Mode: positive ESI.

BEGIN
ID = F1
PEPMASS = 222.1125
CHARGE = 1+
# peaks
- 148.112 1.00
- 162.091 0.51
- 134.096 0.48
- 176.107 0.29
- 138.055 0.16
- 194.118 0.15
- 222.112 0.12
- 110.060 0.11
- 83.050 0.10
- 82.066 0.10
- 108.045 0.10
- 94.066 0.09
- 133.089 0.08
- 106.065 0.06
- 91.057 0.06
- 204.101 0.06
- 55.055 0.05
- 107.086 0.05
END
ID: Ion C12H16NO3+, likely [M+H]+ of C12H15NO3; structure open. Elutes at 177 s.
Possible structures for C12H15NO3 [M+H]+ (probability): CCC(C)C1C(=O)OCc2ccc(C=O)n21, p=10% | other, p=90%
Peaks: 222.112 = precursor | 194.118 = C11H16NO2+ loss of CO | 176.107 = C11H14NO+ loss of CH2O2 | 162.091 = C10H12NO+ loss of C2H4O2 | 148.112 = C10H14N+ loss of C2H2O3 | 138.055 = C7H8NO2+ loss of C5H8O | 134.096 = C9H12N+ loss of C3H4O3 | 110.060 = C6H8NO+ | 108.045 = C6H6NO+ | 107.086 = C8H11+ | 106.065 = C7H8N+ | 94.066 = C6H8N+ | 83.050 = C5H7O+ | 82.066 = C5H8N+ | 55.055 = C4H7+

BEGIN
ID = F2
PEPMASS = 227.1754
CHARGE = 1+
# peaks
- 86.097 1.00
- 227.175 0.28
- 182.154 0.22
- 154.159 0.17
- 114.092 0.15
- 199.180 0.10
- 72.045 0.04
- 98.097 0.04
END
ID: Ion formula C12H23N2O2+; adduct and structure open. Class: Carboxylic acids and derivatives. Elutes at 177 s.
Peaks: 227.175 = precursor | 199.180 = C11H23N2O+ loss of CO | 182.154 = C11H20NO+ loss of CH3NO | 154.159 = C10H20N+ loss of C2H3NO2 | 114.092 = C6H12NO+ | 86.097 = C5H12N+ | 72.045 = C3H6NO+

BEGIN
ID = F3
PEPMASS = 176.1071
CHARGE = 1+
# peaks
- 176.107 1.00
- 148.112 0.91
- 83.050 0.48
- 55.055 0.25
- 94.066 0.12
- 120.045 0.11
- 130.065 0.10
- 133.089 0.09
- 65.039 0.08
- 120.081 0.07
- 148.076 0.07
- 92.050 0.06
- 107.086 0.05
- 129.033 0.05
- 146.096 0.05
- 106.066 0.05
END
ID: Ion formula C11H14NO+; adduct and structure open. Elutes at 178 s.
Peaks: 176.107 = precursor | 148.112 = C10H14N+ loss of CO | 148.076 = C9H10NO+ loss of C2H4 | 146.096 = C10H12N+ loss of CH2O | 130.065 = C9H8N+ loss of C2H6O | 120.081 = C8H10N+ loss of C3H4O | 120.045 = C7H6NO+ loss of C4H8 | 107.086 = C8H11+ loss of C3H3NO | 106.066 = C7H8N+ loss of C4H6O | 94.066 = C6H8N+ loss of C5H6O | 92.050 = C6H6N+ loss of C5H8O | 83.050 = C5H7O+ loss of C6H7N | 65.039 = C5H5+ | 55.055 = C4H7+

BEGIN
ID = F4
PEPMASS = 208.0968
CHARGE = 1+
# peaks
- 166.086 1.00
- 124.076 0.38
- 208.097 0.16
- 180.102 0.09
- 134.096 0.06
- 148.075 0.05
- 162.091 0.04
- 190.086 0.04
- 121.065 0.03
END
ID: Ion C11H14NO3+, likely [M+H]+ of C11H13NO3; structure open. Elutes at 179 s.
Peaks: 208.097 = precursor | 190.086 = C11H12NO2+ loss of H2O | 180.102 = C10H14NO2+ loss of CO | 166.086 = C9H12NO2+ loss of C2H2O | 162.091 = C10H12NO+ loss of CH2O2 | 148.075 = C9H10NO+ loss of C2H4O2 | 134.096 = C9H12N+ loss of C2H2O3 | 124.076 = C7H10NO+ loss of C4H4O2

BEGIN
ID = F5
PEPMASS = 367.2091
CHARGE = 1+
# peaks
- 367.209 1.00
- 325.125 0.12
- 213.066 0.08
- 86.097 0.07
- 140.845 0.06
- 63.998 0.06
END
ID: Not annotated. Elutes at 180 s.

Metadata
Listed for the study as a whole: Botrytis cinerea, Bacillus subtilis
Mass spectrometer: Q Exactive HF
Study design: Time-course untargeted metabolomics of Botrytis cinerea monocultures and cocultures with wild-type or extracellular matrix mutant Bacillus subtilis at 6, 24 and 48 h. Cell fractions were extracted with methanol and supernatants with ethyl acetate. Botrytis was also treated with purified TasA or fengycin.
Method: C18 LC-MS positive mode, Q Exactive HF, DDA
Dataset: Botrytis-Bacillus - Interaction
